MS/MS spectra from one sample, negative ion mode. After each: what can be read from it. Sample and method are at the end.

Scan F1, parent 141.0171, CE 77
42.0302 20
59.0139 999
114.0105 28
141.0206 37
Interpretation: Ion formula C4H6NaO4-; adduct and structure open. Another ion of the same compound would help confirm this. Confidence 0.93. It comes off at 1.5 min.
Peak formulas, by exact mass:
- 59.0139 C2H3O2- (C2H3NaO2 lost)

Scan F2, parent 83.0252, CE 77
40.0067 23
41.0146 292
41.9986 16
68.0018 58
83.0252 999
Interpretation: Likely formula C3H4N2O ([M-H]-, ion C3H3N2O-). Confidence 0.99. It comes off at 1.6 min.
Peak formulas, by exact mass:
- 83.0252 precursor
- 68.0018 C2N2O-•
- 41.9986 CNO- (C2H3N lost)
Possible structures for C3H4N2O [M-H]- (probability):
- N-cyanoacetamide, CC(=O)NC#N, p=43%
- something else, p=57%

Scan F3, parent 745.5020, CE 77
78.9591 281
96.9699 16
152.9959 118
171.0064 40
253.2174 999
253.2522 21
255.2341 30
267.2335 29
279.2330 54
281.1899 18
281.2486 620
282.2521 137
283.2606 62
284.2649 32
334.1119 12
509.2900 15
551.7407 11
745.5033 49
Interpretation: [M-H]- of PG 16:1_18:1, C40H75O10P (rule-based lipid annotation). It comes off at 1.6 min.
Peak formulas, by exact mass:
- 745.5033 precursor
- 281.2486 C18H33O2-
- 279.2330 C18H31O2-
- 253.2174 C16H29O2-
- 171.0064 C3H8O6P-
- 152.9959 C3H6O5P-
- 78.9591 O3P-

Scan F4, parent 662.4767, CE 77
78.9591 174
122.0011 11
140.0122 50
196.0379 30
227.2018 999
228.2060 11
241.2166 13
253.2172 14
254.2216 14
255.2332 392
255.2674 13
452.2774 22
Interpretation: phosphatidylethanolamine; PE 14:0_16:0; C35H70NO8P; [M-H]-. It comes off at 1.5 min.
Peak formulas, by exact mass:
- 255.2332 C16H31O2-
- 227.2018 C14H27O2-
- 140.0122 C2H7NO4P-
- 78.9591 O3P-

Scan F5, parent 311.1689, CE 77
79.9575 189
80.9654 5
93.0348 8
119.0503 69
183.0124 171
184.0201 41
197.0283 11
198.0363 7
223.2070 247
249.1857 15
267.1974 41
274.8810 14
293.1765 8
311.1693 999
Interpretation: Likely formula C17H28O3S ([M-H]-, ion C17H27O3S-). Class: Benzene and substituted derivatives. Confidence 0.99. It comes off at 1.5 min.
Peak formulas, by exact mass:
- 311.1693 precursor
- 267.1974 C16H27O3- (CS lost)
- 249.1857 C16H25O2- (CH2OS lost)
- 223.2070 C15H27O- (C2O2S lost)
- 197.0283 C9H9O3S-
- 184.0201 C8H8O3S-•
- 183.0124 C8H7O3S-
- 119.0503 C8H7O-
Possible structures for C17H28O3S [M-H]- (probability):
- 4-undecan-3-ylbenzenesulfonic acid, CCCCCCCCC(CC)c1ccc(S(=O)(=O)O)cc1, p=8%
- 4-undecan-2-ylbenzenesulfonic acid, CCCCCCCCCC(C)c1ccc(S(=O)(=O)O)cc1, p=8%
- something else, p=84%

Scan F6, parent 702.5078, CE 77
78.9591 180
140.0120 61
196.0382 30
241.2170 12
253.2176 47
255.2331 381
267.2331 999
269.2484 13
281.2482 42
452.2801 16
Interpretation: PE 16:0_17:1, C38H74NO8P, [M-H]-; phosphatidylethanolamine by its class-specific fragments. Chain lengths come from the fragments; sn-positions and double-bond positions are open. It comes off at 1.5 min.
Peak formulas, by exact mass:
- 281.2482 C18H33O2-
- 267.2331 C17H31O2-
- 255.2331 C16H31O2-
- 253.2176 C16H29O2-
- 140.0120 C2H7NO4P-
- 78.9591 O3P-

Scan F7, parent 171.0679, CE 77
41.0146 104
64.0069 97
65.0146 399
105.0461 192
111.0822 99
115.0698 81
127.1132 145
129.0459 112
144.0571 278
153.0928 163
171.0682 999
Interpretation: Likely formula C9H8N4 ([M-H]-, ion C9H7N4-). Confidence 0.96. It comes off at 1.5 min.
Peak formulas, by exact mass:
- 171.0682 precursor
- 144.0571 C8H6N3- (HCN lost)
- 129.0459 C8H5N2- (CH2N2 lost)
- 105.0461 C6H5N2- (C3H2N2 lost)
- 65.0146 C3HN2-
- 64.0069 C3N2-•
Possible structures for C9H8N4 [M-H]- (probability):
- 2-amino-4,6-dimethylpyridine-3,5-dicarbonitrile, Cc1nc(N)c(C#N)c(C)c1C#N, p=28%
- 3,3-bis(cyanomethyl)pentanedinitrile, N#CCC(CC#N)(CC#N)CC#N, p=3%
- something else, p=69%

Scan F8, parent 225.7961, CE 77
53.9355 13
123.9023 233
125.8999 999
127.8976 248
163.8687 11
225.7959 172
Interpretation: Unassigned. It comes off at 1.6 min.

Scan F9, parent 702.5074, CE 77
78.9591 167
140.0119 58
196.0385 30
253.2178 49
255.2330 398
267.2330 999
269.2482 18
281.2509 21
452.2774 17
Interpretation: [M-H]- of PE 16:0_17:1, C38H74NO8P (rule-based lipid annotation). Chain lengths come from the fragments; sn-positions and double-bond positions are open. It comes off at 1.7 min.
Peak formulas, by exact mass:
- 267.2330 C17H31O2-
- 255.2330 C16H31O2-
- 253.2178 C16H29O2-
- 140.0119 C2H7NO4P-
- 78.9591 O3P-

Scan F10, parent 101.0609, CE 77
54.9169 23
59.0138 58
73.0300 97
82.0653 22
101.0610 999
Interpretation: Likely formula C5H10O2 ([M-H]-, ion C5H9O2-). Confidence 0.98. It comes off at 1.6 min.
Peak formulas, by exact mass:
- 101.0610 precursor
- 73.0300 C3H5O2- (C2H4 lost)
- 59.0138 C2H3O2- (C3H6 lost)
Possible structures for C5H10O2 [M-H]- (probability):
- Ethyl propionate, CCOC(=O)CC, p=17%
- 2-methylbutanoate, CCC(C)C(=O)O, p=12%
- Pivalic acid, CC(C)(C)C(=O)O, p=10%
- isovalerate, CC(C)CC(=O)O, p=7%
- something else, p=54%

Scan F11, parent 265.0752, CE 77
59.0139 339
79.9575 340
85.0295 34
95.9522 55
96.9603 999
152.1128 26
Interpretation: Best ion formula, uncertain: C10H17O6S-. Confidence 0.72. It comes off at 1.5 min.
Peak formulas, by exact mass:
- 96.9603 HO4S-
- 59.0139 C2H3O2-

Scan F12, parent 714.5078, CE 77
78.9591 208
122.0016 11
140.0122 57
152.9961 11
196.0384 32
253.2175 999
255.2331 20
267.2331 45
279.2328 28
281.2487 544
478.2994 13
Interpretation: Head-group and chain ions give phosphatidylethanolamine: PE 16:1_18:1, C39H74NO8P, [M-H]-. It comes off at 1.5 min.
Peak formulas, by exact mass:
- 281.2487 C18H33O2-
- 267.2331 C17H31O2-
- 253.2175 C16H29O2-
- 140.0122 C2H7NO4P-
- 78.9591 O3P-

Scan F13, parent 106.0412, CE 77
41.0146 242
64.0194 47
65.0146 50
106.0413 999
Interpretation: Likely formula C5H5N3 ([M-H]-, ion C5H4N3-). Confidence 0.90. It comes off at 1.5 min.
Peak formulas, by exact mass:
- 106.0413 precursor
- 65.0146 C3HN2- (C2H3N lost)
- 64.0194 C4H2N- (CH2N2 lost)
Possible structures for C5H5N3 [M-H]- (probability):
- 5-ethynyl-1H-imidazol-2-amine, C#Cc1cnc(N)[nH]1, p=11%
- CC(CC#N)=NC#N (in silico), p=4%
- something else, p=85%

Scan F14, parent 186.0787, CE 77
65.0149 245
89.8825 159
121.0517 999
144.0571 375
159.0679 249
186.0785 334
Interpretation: Likely formula C9H9N5 ([M-H]-, ion C9H8N5-). Confidence 0.98. It comes off at 1.5 min.
Peak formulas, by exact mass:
- 186.0785 precursor
- 159.0679 C8H7N4- (HCN lost)
- 144.0571 C8H6N3- (CH2N2 lost)
- 121.0517 C5H5N4- (C4H3N lost)
- 65.0149 C3HN2-

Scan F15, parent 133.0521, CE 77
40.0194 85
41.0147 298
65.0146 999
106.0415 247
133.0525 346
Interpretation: Ion formula C6H5N4-; adduct and structure open. Confidence 1.00. It comes off at 1.5 min.
Peak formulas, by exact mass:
- 133.0525 precursor
- 106.0415 C5H4N3- (HCN lost)
- 65.0146 C3HN2- (C3H4N2 lost)
- 40.0194 C2H2N- (C4H3N3 lost)

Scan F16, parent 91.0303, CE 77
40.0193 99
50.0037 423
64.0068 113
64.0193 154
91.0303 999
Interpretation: Ion formula C5H3N2-; adduct and structure open. Confidence 1.00. It comes off at 1.5 min.
Peak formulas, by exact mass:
- 91.0303 precursor
- 64.0193 C4H2N- (HCN lost)
- 64.0068 C3N2-•
- 50.0037 C3N- (C2H3N lost)

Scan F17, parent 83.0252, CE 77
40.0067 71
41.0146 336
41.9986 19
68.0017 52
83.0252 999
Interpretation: Likely formula C3H4N2O ([M-H]-, ion C3H3N2O-). Confidence 0.99. It comes off at 1.5 min.
Peak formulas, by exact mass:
- 83.0252 precursor
- 68.0017 C2N2O-•
- 41.9986 CNO- (C2H3N lost)
Possible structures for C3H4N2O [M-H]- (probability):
- N-cyanoacetamide, CC(=O)NC#N, p=43%
- something else, p=57%

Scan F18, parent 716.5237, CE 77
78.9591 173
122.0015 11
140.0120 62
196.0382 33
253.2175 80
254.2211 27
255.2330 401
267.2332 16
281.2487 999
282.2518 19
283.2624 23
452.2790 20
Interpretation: PE 16:0_18:1, C39H76NO8P, [M-H]-; phosphatidylethanolamine by its class-specific fragments. Chain lengths come from the fragments; sn-positions and double-bond positions are open. It comes off at 1.5 min.
Peak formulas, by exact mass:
- 281.2487 C18H33O2-
- 255.2330 C16H31O2-
- 253.2175 C16H29O2-
- 140.0120 C2H7NO4P-
- 78.9591 O3P-

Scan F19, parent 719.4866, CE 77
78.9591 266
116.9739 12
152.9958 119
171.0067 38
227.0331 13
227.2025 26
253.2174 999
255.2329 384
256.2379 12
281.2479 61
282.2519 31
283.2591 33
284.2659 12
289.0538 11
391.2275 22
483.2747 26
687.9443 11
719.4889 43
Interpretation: Lipid: PG 16:0_16:1 (C38H73O10P, [M-H]-). Double-bond positions are not determined. It comes off at 1.7 min.
Peak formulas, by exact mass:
- 719.4889 precursor
- 281.2479 C18H33O2-
- 255.2329 C16H31O2-
- 253.2174 C16H29O2-
- 152.9958 C3H6O5P-
- 78.9591 O3P-

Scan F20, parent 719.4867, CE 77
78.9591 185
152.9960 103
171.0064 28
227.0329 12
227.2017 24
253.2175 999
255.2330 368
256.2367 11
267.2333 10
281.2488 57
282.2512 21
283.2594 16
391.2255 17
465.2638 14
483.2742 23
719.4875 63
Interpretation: phosphatidylglycerol (or its isomer BMP); PG 16:0_16:1; C38H73O10P; [M-H]-. Double-bond positions are not determined. It comes off at 1.5 min.
Peak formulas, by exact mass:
- 719.4875 precursor
- 281.2488 C18H33O2-
- 255.2330 C16H31O2-
- 253.2175 C16H29O2-
- 152.9960 C3H6O5P-
- 78.9591 O3P-

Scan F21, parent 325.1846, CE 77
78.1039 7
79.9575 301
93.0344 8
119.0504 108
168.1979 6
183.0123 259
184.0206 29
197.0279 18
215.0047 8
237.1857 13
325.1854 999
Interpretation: Likely formula C18H30O3S ([M-H]-, ion C18H29O3S-). Confidence 0.99. It comes off at 1.6 min.
Peak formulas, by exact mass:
- 325.1854 precursor
- 237.1857 C15H25O2- (C3H4OS lost)
- 197.0279 C9H9O3S-
- 183.0123 C8H7O3S-
- 119.0504 C8H7O-
Possible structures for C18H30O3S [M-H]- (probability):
- 4-dodecan-3-ylbenzenesulfonic acid, CCCCCCCCCC(CC)c1ccc(S(=O)(=O)O)cc1, p=14%
- 2-dodecan-3-ylbenzenesulfonic acid, CCCCCCCCCC(CC)c1ccccc1S(=O)(=O)O, p=5%
- 4-dodecan-2-ylbenzenesulfonic acid, CCCCCCCCCCC(C)c1ccc(S(=O)(=O)O)cc1, p=5%
- something else, p=76%

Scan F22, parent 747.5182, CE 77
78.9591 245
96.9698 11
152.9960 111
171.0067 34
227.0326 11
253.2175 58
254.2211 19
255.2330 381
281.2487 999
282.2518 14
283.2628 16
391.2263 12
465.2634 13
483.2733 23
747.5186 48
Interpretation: PG 16:0_18:1, C40H77O10P, [M-H]-; phosphatidylglycerol (or its isomer BMP) by its class-specific fragments. It comes off at 1.5 min.
Peak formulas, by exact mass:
- 747.5186 precursor
- 281.2487 C18H33O2-
- 255.2330 C16H31O2-
- 253.2175 C16H29O2-
- 152.9960 C3H6O5P-
- 78.9591 O3P-

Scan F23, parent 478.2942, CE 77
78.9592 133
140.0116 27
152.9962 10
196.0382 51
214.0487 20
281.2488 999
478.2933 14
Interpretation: Level 3: LPE 18:1 | C23H46NO7P | [M-H]-. The chain is known only by its carbons and double bonds. It comes off at 1.7 min.
Peak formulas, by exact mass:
- 478.2933 precursor
- 281.2488 C18H33O2-
- 196.0382 C5H11NO5P-
- 78.9592 O3P-

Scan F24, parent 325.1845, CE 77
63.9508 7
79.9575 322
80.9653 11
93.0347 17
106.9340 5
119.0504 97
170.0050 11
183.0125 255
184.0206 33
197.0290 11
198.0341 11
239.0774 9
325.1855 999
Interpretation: Likely formula C18H30O3S ([M-H]-, ion C18H29O3S-). Class: Benzene and substituted derivatives. Confidence 0.99. It comes off at 1.5 min.
Peak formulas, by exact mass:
- 325.1855 precursor
- 184.0206 C8H8O3S-•
- 183.0125 C8H7O3S-
- 119.0504 C8H7O-
- 93.0347 C6H5O-
Possible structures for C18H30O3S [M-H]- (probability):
- 4-dodecan-3-ylbenzenesulfonic acid, CCCCCCCCCC(CC)c1ccc(S(=O)(=O)O)cc1, p=14%
- 2-dodecan-3-ylbenzenesulfonic acid, CCCCCCCCCC(CC)c1ccccc1S(=O)(=O)O, p=5%
- 4-dodecan-2-ylbenzenesulfonic acid, CCCCCCCCCCC(C)c1ccc(S(=O)(=O)O)cc1, p=5%
- something else, p=76%

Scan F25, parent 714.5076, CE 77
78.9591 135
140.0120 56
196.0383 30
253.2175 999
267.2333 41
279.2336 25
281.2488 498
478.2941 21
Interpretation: Level 3: PE 16:1_18:1 | C39H74NO8P | [M-H]-. Double-bond positions are not determined. It comes off at 1.7 min.
Peak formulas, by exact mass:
- 281.2488 C18H33O2-
- 267.2333 C17H31O2-
- 253.2175 C16H29O2-
- 140.0120 C2H7NO4P-
- 78.9591 O3P-

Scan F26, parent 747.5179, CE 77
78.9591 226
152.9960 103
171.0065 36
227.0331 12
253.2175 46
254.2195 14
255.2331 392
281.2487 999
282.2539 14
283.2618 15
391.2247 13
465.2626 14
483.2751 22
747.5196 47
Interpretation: Level 3: PG 16:0_18:1 | C40H77O10P | [M-H]-. Chain lengths come from the fragments; sn-positions and double-bond positions are open. It comes off at 1.5 min.
Peak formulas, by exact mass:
- 747.5196 precursor
- 281.2487 C18H33O2-
- 255.2331 C16H31O2-
- 253.2175 C16H29O2-
- 152.9960 C3H6O5P-
- 78.9591 O3P-

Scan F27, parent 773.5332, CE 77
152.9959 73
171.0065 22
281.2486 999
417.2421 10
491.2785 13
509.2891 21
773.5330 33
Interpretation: Lipid: PG 18:1_18:1 (C42H79O10P, [M-H]-). It comes off at 1.6 min.
Peak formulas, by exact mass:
- 773.5330 precursor
- 281.2486 C18H33O2-
- 152.9959 C3H6O5P-

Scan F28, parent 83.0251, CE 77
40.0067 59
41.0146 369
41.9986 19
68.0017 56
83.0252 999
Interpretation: Likely formula C3H4N2O ([M-H]-, ion C3H3N2O-). Confidence 0.99. It comes off at 1.5 min.
Peak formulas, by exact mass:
- 83.0252 precursor
- 68.0017 C2N2O-•
- 41.9986 CNO- (C2H3N lost)
Possible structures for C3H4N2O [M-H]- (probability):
- N-cyanoacetamide, CC(=O)NC#N, p=43%
- something else, p=57%

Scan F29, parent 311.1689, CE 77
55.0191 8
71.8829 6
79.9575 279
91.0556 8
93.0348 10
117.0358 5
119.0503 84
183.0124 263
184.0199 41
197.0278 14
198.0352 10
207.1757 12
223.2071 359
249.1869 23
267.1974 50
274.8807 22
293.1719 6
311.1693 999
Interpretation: Likely formula C17H28O3S ([M-H]-, ion C17H27O3S-). Class: Benzene and substituted derivatives. Confidence 0.99. It comes off at 1.5 min.
Peak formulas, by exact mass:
- 311.1693 precursor
- 267.1974 C16H27O3- (CS lost)
- 249.1869 C16H25O2- (CH2OS lost)
- 223.2071 C15H27O- (C2O2S lost)
- 184.0199 C8H8O3S-•
- 183.0124 C8H7O3S-
- 119.0503 C8H7O-
Possible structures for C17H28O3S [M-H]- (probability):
- 4-undecan-3-ylbenzenesulfonic acid, CCCCCCCCC(CC)c1ccc(S(=O)(=O)O)cc1, p=8%
- 4-undecan-2-ylbenzenesulfonic acid, CCCCCCCCCC(C)c1ccc(S(=O)(=O)O)cc1, p=8%
- something else, p=84%

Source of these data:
Acquired on: Thermo Orbitrap Exploris 240
Run type: pooled QC
Run details: material: Bacterial cells
Study: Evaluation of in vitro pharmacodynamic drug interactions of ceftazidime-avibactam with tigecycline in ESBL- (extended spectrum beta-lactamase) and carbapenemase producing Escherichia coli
